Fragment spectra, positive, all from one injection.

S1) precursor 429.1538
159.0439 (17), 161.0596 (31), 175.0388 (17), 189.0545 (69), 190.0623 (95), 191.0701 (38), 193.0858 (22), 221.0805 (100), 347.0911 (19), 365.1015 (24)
Composition C23H25O8+; not identified further. (p = 0.93). It comes off at 282 s.
Peak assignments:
- 159.0439 = C10H7O2+
- 161.0596 = C10H9O2+
- 175.0388 = C10H7O3+
- 189.0545 = C11H9O3+
- 190.0623 = C11H10O3+•
- 191.0701 = C11H11O3+
- 193.0858 = C11H13O3+
- 221.0805 = C12H13O4+
- 347.0911 = C21H15O5+ (C2H10O3 lost)
- 365.1015 = C21H17O6+ (C2H8O2 lost)

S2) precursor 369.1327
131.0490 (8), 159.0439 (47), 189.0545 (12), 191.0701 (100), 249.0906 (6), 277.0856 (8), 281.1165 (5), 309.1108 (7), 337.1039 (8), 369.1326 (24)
Composition C21H21O6+; not identified further. (p = 0.99). It comes off at 283 s.
Peak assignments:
- 131.0490 = C9H7O+
- 159.0439 = C10H7O2+
- 189.0545 = C11H9O3+ (C10H12O3 lost)
- 191.0701 = C11H11O3+ (C10H10O3 lost)
- 249.0906 = C17H13O2+ (C4H8O4 lost)
- 277.0856 = C18H13O3+ (C3H8O3 lost)
- 281.1165 = C18H17O3+ (C3H4O3 lost)
- 369.1326 = C21H21O6+ (precursor)

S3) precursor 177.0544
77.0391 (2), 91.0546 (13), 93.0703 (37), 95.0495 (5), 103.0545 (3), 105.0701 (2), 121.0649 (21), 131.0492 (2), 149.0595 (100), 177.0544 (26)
Composition C10H9O3+; not identified further. (p = 1.00). It comes off at 283 s.
Peak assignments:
- 91.0546 = C7H7+ (C3H2O3 lost)
- 93.0703 = C7H9+ (C3O3 lost)
- 95.0495 = C6H7O+ (C4H2O2 lost)
- 121.0649 = C8H9O+ (C2O2 lost)
- 149.0595 = C9H9O2+ (CO lost)
- 177.0544 = C10H9O3+ (precursor)

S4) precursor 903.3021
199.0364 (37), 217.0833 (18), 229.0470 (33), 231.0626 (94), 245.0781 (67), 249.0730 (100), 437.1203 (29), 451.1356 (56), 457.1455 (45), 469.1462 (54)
No annotation. It comes off at 283 s.

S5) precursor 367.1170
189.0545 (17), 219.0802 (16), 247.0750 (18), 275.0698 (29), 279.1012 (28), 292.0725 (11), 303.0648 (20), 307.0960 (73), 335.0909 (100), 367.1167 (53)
Composition C21H19O6+; not identified further. (p = 1.00). It comes off at 284 s.
Peak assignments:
- 189.0545 = C11H9O3+ (C10H10O3 lost)
- 219.0802 = C16H11O+ (C5H8O5 lost)
- 247.0750 = C17H11O2+ (C4H8O4 lost)
- 275.0698 = C18H11O3+ (C3H8O3 lost)
- 279.1012 = C18H15O3+ (C3H4O3 lost)
- 292.0725 = C18H12O4+•
- 303.0648 = C19H11O4+ (C2H8O2 lost)
- 307.0960 = C19H15O4+ (C2H4O2 lost)
- 335.0909 = C20H15O5+ (CH4O lost)
- 367.1167 = C21H19O6+ (precursor)

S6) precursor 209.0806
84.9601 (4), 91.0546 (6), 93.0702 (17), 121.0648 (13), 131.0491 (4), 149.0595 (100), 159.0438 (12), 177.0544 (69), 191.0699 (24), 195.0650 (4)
Composition C11H13O4+; not identified further. (p = 1.00). It comes off at 285 s.
Peak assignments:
- 91.0546 = C7H7+ (C4H6O4 lost)
- 93.0702 = C7H9+ (C4H4O4 lost)
- 121.0648 = C8H9O+ (C3H4O3 lost)
- 149.0595 = C9H9O2+ (C2H4O2 lost)
- 159.0438 = C10H7O2+ (CH6O2 lost)
- 177.0544 = C10H9O3+ (CH4O lost)
- 191.0699 = C11H11O3+ (H2O lost)

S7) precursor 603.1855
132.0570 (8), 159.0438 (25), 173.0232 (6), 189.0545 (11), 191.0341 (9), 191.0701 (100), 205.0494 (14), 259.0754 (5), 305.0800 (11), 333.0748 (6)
No annotation. It comes off at 285 s.

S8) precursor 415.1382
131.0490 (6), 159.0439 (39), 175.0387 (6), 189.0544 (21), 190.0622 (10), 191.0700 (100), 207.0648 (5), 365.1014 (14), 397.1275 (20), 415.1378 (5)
Composition C22H23O8+; not identified further. (p = 1.00). It comes off at 285 s.
Peak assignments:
- 131.0490 = C9H7O+
- 159.0439 = C10H7O2+
- 175.0387 = C10H7O3+
- 189.0544 = C11H9O3+
- 190.0622 = C11H10O3+•
- 191.0700 = C11H11O3+
- 207.0648 = C11H11O4+
- 365.1014 = C21H17O6+ (CH6O2 lost)
- 397.1275 = C22H21O7+ (H2O lost)
- 415.1378 = C22H23O8+ (precursor)

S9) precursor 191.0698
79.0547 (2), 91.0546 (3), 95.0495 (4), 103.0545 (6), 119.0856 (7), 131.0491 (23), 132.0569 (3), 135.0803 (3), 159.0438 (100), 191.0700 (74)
Level 3: related to the [M+H-H2O]+ ion of Sinapyl alcohol, COc1cc(C=CCO)cc(OC)c1O, with -H2 (-2.0157 Da). That gives C11H11O3+. Treat the relationship as a lead only. Possibly an in-source product of S6. It comes off at 286 s.
Peak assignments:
- 79.0547 = C6H7+ (C5H4O3 lost)
- 91.0546 = C7H7+ (C4H4O3 lost)
- 95.0495 = C6H7O+ (C5H4O2 lost)
- 103.0545 = C8H7+ (C3H4O3 lost)
- 119.0856 = C9H11+ (C2O3 lost)
- 131.0491 = C9H7O+ (C2H4O2 lost)
- 135.0803 = C9H11O+ (C2O2 lost)
- 159.0438 = C10H7O2+ (CH4O lost)
- 191.0700 = C11H11O3+ (precursor)

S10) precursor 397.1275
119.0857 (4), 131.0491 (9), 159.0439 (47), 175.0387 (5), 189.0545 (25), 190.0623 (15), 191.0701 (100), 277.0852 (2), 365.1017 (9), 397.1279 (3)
Composition C22H21O7+; not identified further. (p = 0.99). It comes off at 287 s.
Peak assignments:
- 131.0491 = C9H7O+
- 159.0439 = C10H7O2+
- 175.0387 = C10H7O3+
- 189.0545 = C11H9O3+
- 190.0623 = C11H10O3+•
- 191.0701 = C11H11O3+
- 365.1017 = C21H17O6+ (CH4O lost)
- 397.1279 = C22H21O7+ (precursor)

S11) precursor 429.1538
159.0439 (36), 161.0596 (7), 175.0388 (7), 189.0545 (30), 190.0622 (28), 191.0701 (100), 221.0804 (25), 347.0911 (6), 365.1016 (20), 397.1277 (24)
Composition C23H25O8+; not identified further. (p = 0.93). It comes off at 287 s.
Peak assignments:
- 159.0439 = C10H7O2+
- 161.0596 = C10H9O2+
- 175.0388 = C10H7O3+
- 189.0545 = C11H9O3+
- 190.0622 = C11H10O3+•
- 191.0701 = C11H11O3+
- 221.0804 = C12H13O4+
- 347.0911 = C21H15O5+ (C2H10O3 lost)
- 365.1016 = C21H17O6+ (C2H8O2 lost)
- 397.1277 = C22H21O7+ (CH4O lost)

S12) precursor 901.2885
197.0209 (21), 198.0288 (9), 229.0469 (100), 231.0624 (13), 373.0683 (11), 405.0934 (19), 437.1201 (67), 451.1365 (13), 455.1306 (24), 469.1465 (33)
Not annotated. It comes off at 288 s.

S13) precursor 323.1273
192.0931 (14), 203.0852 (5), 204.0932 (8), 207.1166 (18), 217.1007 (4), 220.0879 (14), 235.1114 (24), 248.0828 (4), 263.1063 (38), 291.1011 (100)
Composition C20H19O4+; not identified further. (p = 0.99). It comes off at 288 s.
Peak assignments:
- 192.0931 = C15H12+•
- 203.0852 = C16H11+ (C4H8O4 lost)
- 207.1166 = C16H15+ (C4H4O4 lost)
- 220.0879 = C16H12O+•
- 235.1114 = C17H15O+ (C3H4O3 lost)
- 263.1063 = C18H15O2+ (C2H4O2 lost)
- 291.1011 = C19H15O3+ (CH4O lost)

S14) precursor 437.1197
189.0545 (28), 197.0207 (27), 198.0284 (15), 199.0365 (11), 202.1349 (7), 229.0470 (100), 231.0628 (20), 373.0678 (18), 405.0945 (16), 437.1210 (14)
C22H22NaO8+; most likely C22H22O8 as [M+Na]+. No structure assigned. (p = 0.91). It comes off at 288 s.
Peak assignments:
- 189.0545 = C11H9O3+
- 197.0207 = C10H6NaO3+
- 198.0284 = C10H7NaO3+•
- 199.0365 = C10H8NaO3+
- 229.0470 = C11H10NaO4+
- 231.0628 = C11H12NaO4+
- 405.0945 = C21H18NaO7+ (CH4O lost)
- 437.1210 = C22H22NaO8+ (precursor)

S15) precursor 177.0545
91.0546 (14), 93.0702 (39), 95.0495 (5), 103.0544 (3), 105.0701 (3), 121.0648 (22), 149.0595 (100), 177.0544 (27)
Composition C10H9O3+; not identified further. Likely class: Benzofurans. (p = 1.00). It comes off at 289 s.
Peak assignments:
- 91.0546 = C7H7+ (C3H2O3 lost)
- 93.0702 = C7H9+ (C3O3 lost)
- 95.0495 = C6H7O+ (C4H2O2 lost)
- 121.0648 = C8H9O+ (C2O2 lost)
- 149.0595 = C9H9O2+ (CO lost)
- 177.0544 = C10H9O3+ (precursor)

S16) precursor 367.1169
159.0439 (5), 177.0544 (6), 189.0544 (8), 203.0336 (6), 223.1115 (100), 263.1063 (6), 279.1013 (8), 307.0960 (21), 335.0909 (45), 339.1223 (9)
Composition C21H19O6+; not identified further. (p = 0.99). It comes off at 290 s.
Peak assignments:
- 159.0439 = C10H7O2+
- 177.0544 = C10H9O3+ (C11H10O3 lost)
- 189.0544 = C11H9O3+ (C10H10O3 lost)
- 203.0336 = C11H7O4+ (C10H12O2 lost)
- 223.1115 = C16H15O+ (C5H4O5 lost)
- 263.1063 = C18H15O2+ (C3H4O4 lost)
- 279.1013 = C18H15O3+ (C3H4O3 lost)
- 307.0960 = C19H15O4+ (C2H4O2 lost)
- 335.0909 = C20H15O5+ (CH4O lost)
- 339.1223 = C20H19O5+ (CO lost)

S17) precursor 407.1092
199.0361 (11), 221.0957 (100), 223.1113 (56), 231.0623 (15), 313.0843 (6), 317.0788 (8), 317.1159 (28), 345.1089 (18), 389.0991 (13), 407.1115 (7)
Composition C21H20NaO7+; not identified further. This ion alone may not settle the call. (p = 0.93). It comes off at 290 s.
Peak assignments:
- 199.0361 = C10H8NaO3+
- 221.0957 = C16H13O+ (C5H7NaO6 lost)
- 223.1113 = C16H15O+ (C5H5NaO6 lost)
- 231.0623 = C11H12NaO4+ (C10H8O3 lost)
- 313.0843 = C19H14NaO3+ (C2H6O4 lost)
- 317.0788 = C18H14NaO4+ (C3H6O3 lost)
- 317.1159 = C19H18NaO3+ (C2H2O4 lost)
- 389.0991 = C21H18NaO6+ (H2O lost)
- 407.1115 = C21H20NaO7+ (precursor)

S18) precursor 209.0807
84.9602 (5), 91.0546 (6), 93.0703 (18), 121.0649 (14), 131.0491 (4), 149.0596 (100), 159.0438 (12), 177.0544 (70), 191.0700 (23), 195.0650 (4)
Composition C11H13O4+; not identified further. (p = 1.00). It comes off at 290 s.
Peak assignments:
- 91.0546 = C7H7+ (C4H6O4 lost)
- 93.0703 = C7H9+ (C4H4O4 lost)
- 121.0649 = C8H9O+ (C3H4O3 lost)
- 149.0596 = C9H9O2+ (C2H4O2 lost)
- 159.0438 = C10H7O2+ (CH6O2 lost)
- 177.0544 = C10H9O3+ (CH4O lost)
- 191.0700 = C11H11O3+ (H2O lost)
- 195.0650 = C10H11O4+ (CH2 lost)

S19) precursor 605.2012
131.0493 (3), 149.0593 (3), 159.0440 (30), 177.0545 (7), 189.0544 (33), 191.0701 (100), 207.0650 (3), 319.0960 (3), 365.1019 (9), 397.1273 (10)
Unknown. It comes off at 291 s.

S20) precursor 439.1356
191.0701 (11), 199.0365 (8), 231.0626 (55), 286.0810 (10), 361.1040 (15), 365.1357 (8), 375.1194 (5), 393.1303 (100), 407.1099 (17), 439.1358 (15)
Composition C22H24NaO8+; not identified further. (p = 0.92). It comes off at 291 s.
Peak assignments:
- 191.0701 = C11H11O3+
- 199.0365 = C10H8NaO3+
- 231.0626 = C11H12NaO4+
- 361.1040 = C20H18NaO5+ (C2H6O3 lost)
- 365.1357 = C20H22NaO5+ (C2H2O3 lost)
- 393.1303 = C21H22NaO6+ (CH2O2 lost)
- 407.1099 = C21H20NaO7+ (CH4O lost)
- 439.1358 = C22H24NaO8+ (precursor)

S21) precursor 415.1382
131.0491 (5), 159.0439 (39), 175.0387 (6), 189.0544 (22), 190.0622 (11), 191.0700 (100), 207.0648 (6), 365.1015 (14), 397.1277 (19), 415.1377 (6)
Composition C22H23O8+; not identified further. (p = 1.00). It comes off at 291 s.
Peak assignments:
- 131.0491 = C9H7O+
- 159.0439 = C10H7O2+
- 175.0387 = C10H7O3+
- 189.0544 = C11H9O3+
- 190.0622 = C11H10O3+•
- 191.0700 = C11H11O3+
- 207.0648 = C11H11O4+
- 365.1015 = C21H17O6+ (CH6O2 lost)
- 397.1277 = C22H21O7+ (H2O lost)
- 415.1377 = C22H23O8+ (precursor)

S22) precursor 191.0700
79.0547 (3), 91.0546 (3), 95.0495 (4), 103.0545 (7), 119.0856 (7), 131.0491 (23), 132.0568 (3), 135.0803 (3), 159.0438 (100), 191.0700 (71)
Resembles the [M+H-H2O]+ spectrum of Sinapyl alcohol (COc1cc(C=CCO)cc(OC)c1O, m/z 193.0859); the precursor differs by -H2. Ion formula C11H11O3+. Treat the relationship as a lead only. Co-elutes with S18, which gives this ion as a fragment: possibly formed in the source. It comes off at 292 s.
Peak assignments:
- 79.0547 = C6H7+ (C5H4O3 lost)
- 91.0546 = C7H7+ (C4H4O3 lost)
- 95.0495 = C6H7O+ (C5H4O2 lost)
- 103.0545 = C8H7+ (C3H4O3 lost)
- 119.0856 = C9H11+ (C2O3 lost)
- 131.0491 = C9H7O+ (C2H4O2 lost)
- 135.0803 = C9H11O+ (C2O2 lost)
- 159.0438 = C10H7O2+ (CH4O lost)
- 191.0700 = C11H11O3+ (precursor)

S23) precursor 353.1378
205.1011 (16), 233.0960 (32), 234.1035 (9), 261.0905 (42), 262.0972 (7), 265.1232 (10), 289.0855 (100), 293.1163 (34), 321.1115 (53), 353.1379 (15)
Composition C21H21O5+; not identified further. (p = 1.00). It comes off at 292 s.
Peak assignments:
- 205.1011 = C16H13+ (C5H8O5 lost)
- 233.0960 = C17H13O+ (C4H8O4 lost)
- 261.0905 = C18H13O2+ (C3H8O3 lost)
- 265.1232 = C18H17O2+ (C3H4O3 lost)
- 289.0855 = C19H13O3+ (C2H8O2 lost)
- 353.1379 = C21H21O5+ (precursor)

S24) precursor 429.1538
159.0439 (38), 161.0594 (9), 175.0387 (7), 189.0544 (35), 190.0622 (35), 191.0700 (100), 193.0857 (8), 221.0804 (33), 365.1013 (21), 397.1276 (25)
C23H25O8+; most likely C23H24O8 as [M+H]+. No structure assigned. (p = 0.88). It comes off at 293 s.
Peak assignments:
- 159.0439 = C10H7O2+
- 161.0594 = C10H9O2+
- 175.0387 = C10H7O3+
- 189.0544 = C11H9O3+
- 190.0622 = C11H10O3+•
- 191.0700 = C11H11O3+
- 193.0857 = C11H13O3+
- 221.0804 = C12H13O4+
- 365.1013 = C21H17O6+ (C2H8O2 lost)
- 397.1276 = C22H21O7+ (CH4O lost)
Structure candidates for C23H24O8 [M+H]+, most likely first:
- COC(=O)C=Cc1ccc(OCOc2ccc(C=CC(=O)OC)cc2OC)c(OC)c1: 18%
- COC(=O)C=Cc1cc(OC)c2c(c1)C(C(=O)OC)C(c1ccc(OC)c(OC)c1)O2: 7%
- none of these: 75%

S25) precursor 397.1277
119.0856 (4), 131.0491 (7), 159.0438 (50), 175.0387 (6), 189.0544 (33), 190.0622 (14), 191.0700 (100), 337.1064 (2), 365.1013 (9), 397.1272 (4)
Composition C22H21O7+; not identified further. (p = 0.99). It comes off at 293 s.
Peak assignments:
- 131.0491 = C9H7O+
- 159.0438 = C10H7O2+
- 175.0387 = C10H7O3+
- 189.0544 = C11H9O3+
- 190.0622 = C11H10O3+•
- 191.0700 = C11H11O3+
- 365.1013 = C21H17O6+ (CH4O lost)
- 397.1272 = C22H21O7+ (precursor)

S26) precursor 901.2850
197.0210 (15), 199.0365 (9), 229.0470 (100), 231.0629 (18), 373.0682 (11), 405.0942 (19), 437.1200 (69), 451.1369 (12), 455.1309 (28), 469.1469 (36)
No confident match or formula. It comes off at 293 s.

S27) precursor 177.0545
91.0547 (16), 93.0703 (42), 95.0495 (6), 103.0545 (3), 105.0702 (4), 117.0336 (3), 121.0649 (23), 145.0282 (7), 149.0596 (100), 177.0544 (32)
Composition C10H9O3+; not identified further. (p = 1.00). It comes off at 295 s.
Peak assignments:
- 91.0547 = C7H7+ (C3H2O3 lost)
- 93.0703 = C7H9+ (C3O3 lost)
- 95.0495 = C6H7O+ (C4H2O2 lost)
- 105.0702 = C8H9+ (C2O3 lost)
- 121.0649 = C8H9O+ (C2O2 lost)
- 145.0282 = C9H5O2+ (CH4O lost)
- 149.0596 = C9H9O2+ (CO lost)
- 177.0544 = C10H9O3+ (precursor)

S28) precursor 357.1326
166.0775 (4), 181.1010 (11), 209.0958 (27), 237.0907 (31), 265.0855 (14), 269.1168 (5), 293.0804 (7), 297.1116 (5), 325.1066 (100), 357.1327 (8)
C20H21O6+; most likely C20H20O6 as [M+H]+. No structure assigned. (p = 0.85). It comes off at 295 s.
Peak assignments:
- 181.1010 = C14H13+ (C6H8O6 lost)
- 209.0958 = C15H13O+ (C5H8O5 lost)
- 237.0907 = C16H13O2+ (C4H8O4 lost)
- 265.0855 = C17H13O3+ (C3H8O3 lost)
- 269.1168 = C17H17O3+ (C3H4O3 lost)
- 293.0804 = C18H13O4+ (C2H8O2 lost)
- 297.1116 = C18H17O4+ (C2H4O2 lost)
- 325.1066 = C19H17O5+ (CH4O lost)
- 357.1327 = C20H21O6+ (precursor)

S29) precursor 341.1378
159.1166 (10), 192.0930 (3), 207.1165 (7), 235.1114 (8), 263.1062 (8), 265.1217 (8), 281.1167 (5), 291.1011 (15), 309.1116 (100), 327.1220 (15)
Composition C20H21O5+; not identified further. (p = 1.00). It comes off at 296 s.
Peak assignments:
- 159.1166 = C12H15+ (C8H6O5 lost)
- 207.1165 = C16H15+ (C4H6O5 lost)
- 235.1114 = C17H15O+ (C3H6O4 lost)
- 263.1062 = C18H15O2+ (C2H6O3 lost)
- 265.1217 = C18H17O2+ (C2H4O3 lost)
- 281.1167 = C18H17O3+ (C2H4O2 lost)
- 291.1011 = C19H15O3+ (CH6O2 lost)
- 309.1116 = C19H17O4+ (CH4O lost)

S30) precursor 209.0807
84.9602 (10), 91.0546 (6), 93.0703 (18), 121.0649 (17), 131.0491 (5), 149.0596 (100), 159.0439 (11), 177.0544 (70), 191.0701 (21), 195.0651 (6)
Composition C11H13O4+; not identified further. (p = 1.00). It comes off at 296 s.
Peak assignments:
- 91.0546 = C7H7+ (C4H6O4 lost)
- 93.0703 = C7H9+ (C4H4O4 lost)
- 121.0649 = C8H9O+ (C3H4O3 lost)
- 131.0491 = C9H7O+ (C2H6O3 lost)
- 149.0596 = C9H9O2+ (C2H4O2 lost)
- 159.0439 = C10H7O2+ (CH6O2 lost)
- 177.0544 = C10H9O3+ (CH4O lost)
- 191.0701 = C11H11O3+ (H2O lost)
- 195.0651 = C10H11O4+ (CH2 lost)

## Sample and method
Organism: Stachytarpheta cayennensis
Acquired on: Q Exactive
Preparation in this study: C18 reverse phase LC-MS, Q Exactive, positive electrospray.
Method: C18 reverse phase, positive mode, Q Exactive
Material: plant
Latitude and longitude as deposited: 21.59 N, 157.96 W
Extract: methanol-water (4:1)
Project: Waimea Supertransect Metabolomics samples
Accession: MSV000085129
